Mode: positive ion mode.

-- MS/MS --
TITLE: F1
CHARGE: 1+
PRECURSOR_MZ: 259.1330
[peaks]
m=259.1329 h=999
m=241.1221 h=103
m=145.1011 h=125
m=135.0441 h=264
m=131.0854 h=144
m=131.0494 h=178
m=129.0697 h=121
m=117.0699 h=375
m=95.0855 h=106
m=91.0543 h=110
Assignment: The ion is C16H19O3+. (p = 1.00). Retention 242 s.
Annotated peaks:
  m/z 259.1329 precursor
  m/z 241.1221 C16H17O2+ loss of H2O
  m/z 145.1011 C11H13+ loss of C5H6O3
  m/z 135.0441 C8H7O2+ loss of C8H12O
  m/z 131.0854 C10H11+ loss of C6H8O3
  m/z 131.0494 C9H7O+ loss of C7H12O2
  m/z 129.0697 C10H9+ loss of C6H10O3
  m/z 117.0699 C9H9+ loss of C7H10O3
  m/z 95.0855 C7H11+ loss of C9H8O3
  m/z 91.0543 C7H7+ loss of C9H12O3
Structure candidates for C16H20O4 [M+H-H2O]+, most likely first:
  O=C(O)CCCCCCC=Cc1ccc(C(=O)O)cc1 (in silico) 0.16
  none of these 0.84

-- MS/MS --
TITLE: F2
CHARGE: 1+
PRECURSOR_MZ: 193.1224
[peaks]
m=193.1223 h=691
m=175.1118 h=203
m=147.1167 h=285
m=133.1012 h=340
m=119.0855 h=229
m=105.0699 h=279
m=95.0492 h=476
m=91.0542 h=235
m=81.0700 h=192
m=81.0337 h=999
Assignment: The ion is C12H17O2+. (p = 1.00). Retention 242 s.
Annotated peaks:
  m/z 193.1223 precursor
  m/z 175.1118 C12H15O+ loss of H2O
  m/z 147.1167 C11H15+ loss of CH2O2
  m/z 133.1012 C10H13+ loss of C2H4O2
  m/z 119.0855 C9H11+ loss of C3H6O2
  m/z 105.0699 C8H9+ loss of C4H8O2
  m/z 95.0492 C6H7O+ loss of C6H10O
  m/z 91.0542 C7H7+ loss of C5H10O2
  m/z 81.0700 C6H9+ loss of C6H8O2
  m/z 81.0337 C5H5O+ loss of C7H12O

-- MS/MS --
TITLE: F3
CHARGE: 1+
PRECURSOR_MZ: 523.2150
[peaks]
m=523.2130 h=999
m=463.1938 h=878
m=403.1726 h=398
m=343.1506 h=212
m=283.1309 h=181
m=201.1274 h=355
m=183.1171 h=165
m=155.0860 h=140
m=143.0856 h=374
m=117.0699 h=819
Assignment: Ion C24H36NaO11+, likely [M+Na]+ of C24H36O11; structure open. (p = 0.97). Retention 245 s.
Annotated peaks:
  m/z 523.2130 precursor
  m/z 463.1938 C22H32NaO9+ loss of C2H4O2
  m/z 403.1726 C20H28NaO7+ loss of C4H8O4
  m/z 343.1506 C18H24NaO5+ loss of C6H12O6
  m/z 283.1309 C16H20NaO3+
  m/z 201.1274 C14H17O+
  m/z 183.1171 C14H15+
  m/z 155.0860 C12H11+
  m/z 143.0856 C11H11+
  m/z 117.0699 C9H9+

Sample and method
Source: Homo sapiens
Mass spectrometer: Q Exactive
Treatment: bacteriophage therapy with antibiotics
Material: skin swab
Method: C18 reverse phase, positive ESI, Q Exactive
Clinical group: Staphylococcus aureus device infection
Extract: ethanol-water (1:1)
Dataset: Bacteriophage
Keywords: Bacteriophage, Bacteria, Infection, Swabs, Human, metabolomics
